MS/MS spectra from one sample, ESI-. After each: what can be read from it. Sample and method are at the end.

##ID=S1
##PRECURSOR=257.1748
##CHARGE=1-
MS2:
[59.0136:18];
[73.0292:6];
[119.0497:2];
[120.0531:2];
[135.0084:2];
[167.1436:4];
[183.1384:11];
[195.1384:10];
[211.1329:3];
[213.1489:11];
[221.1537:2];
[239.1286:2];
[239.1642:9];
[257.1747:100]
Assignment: The ion is C14H25O4-. Class: Fatty Acyls. Retention time: 223 s. CE 30.

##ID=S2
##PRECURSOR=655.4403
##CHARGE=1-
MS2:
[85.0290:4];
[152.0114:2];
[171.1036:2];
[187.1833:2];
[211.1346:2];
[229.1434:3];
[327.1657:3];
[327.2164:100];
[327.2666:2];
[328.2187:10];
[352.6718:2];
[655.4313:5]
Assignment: The ion is C36H63O10-. Class: Fatty Acyls. Retention time: 224 s. CE 30.

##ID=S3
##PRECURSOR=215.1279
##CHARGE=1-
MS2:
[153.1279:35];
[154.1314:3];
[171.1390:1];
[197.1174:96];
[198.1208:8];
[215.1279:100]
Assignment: The ion is C11H19O4-. Retention time: 224 s. CE 30.

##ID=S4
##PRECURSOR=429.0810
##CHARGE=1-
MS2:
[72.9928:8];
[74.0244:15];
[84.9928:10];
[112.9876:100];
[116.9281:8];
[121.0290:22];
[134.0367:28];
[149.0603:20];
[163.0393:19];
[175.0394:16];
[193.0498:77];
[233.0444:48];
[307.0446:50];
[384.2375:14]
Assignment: Ion C21H17O10-, likely [M-H]- of C21H18O10; structure open. Class: Cinnamic acids and derivatives. Retention time: 224 s. CE 30.

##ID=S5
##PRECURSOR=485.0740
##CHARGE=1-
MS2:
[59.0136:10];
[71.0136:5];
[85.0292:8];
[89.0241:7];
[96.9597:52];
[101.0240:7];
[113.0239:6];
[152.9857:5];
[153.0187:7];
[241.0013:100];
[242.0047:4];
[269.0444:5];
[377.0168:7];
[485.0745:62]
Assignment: Ion C20H21O12S-, likely [M-H]- of C20H22O12S; structure open. Retention time: 224 s. CE 30.

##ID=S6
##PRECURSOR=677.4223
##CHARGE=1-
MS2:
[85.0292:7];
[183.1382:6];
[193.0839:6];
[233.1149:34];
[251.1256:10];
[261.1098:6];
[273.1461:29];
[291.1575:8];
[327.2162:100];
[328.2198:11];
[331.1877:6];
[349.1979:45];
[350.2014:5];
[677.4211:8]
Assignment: The ion is C36H62NaO10-. Another ion of the same compound would help confirm this. Retention time: 225 s. CE 30.

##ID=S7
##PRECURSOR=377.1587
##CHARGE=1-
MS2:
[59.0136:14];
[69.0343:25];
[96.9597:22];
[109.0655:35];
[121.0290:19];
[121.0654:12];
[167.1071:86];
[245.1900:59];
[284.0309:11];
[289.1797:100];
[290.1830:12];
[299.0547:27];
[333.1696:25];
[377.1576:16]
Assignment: Ion C20H25O7-, likely [M-H]- of C20H26O7; structure open. Retention time: 225 s. CE 30.

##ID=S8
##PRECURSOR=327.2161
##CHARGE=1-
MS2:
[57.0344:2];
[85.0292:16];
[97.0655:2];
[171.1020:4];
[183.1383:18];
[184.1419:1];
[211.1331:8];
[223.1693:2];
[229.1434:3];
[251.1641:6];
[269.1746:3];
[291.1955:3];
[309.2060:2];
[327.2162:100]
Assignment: The ion is C18H31O5-. Class: Fatty Acyls. Retention time: 226 s. CE 30.

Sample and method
Sample origin: Medicago sativa (alfalfa silage)
Instrument: Thermo Orbitrap Exploris 120
Study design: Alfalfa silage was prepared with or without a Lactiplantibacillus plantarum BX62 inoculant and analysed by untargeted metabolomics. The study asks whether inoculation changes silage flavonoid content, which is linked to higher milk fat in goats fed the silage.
Preparation in this study: Freeze-dried silage extracted with methanol:acetonitrile:water (2:2:1) with internal standards, sonicated. Kinetex C18 UPLC, Orbitrap Exploris 120, positive and negative ESI, data-dependent MS/MS.
This injection: material: alfalfa silage; treatment: Lactiplantibacillus plantarum BX62 inoculation; method: negative mode; sample source: BX62 Silage
Data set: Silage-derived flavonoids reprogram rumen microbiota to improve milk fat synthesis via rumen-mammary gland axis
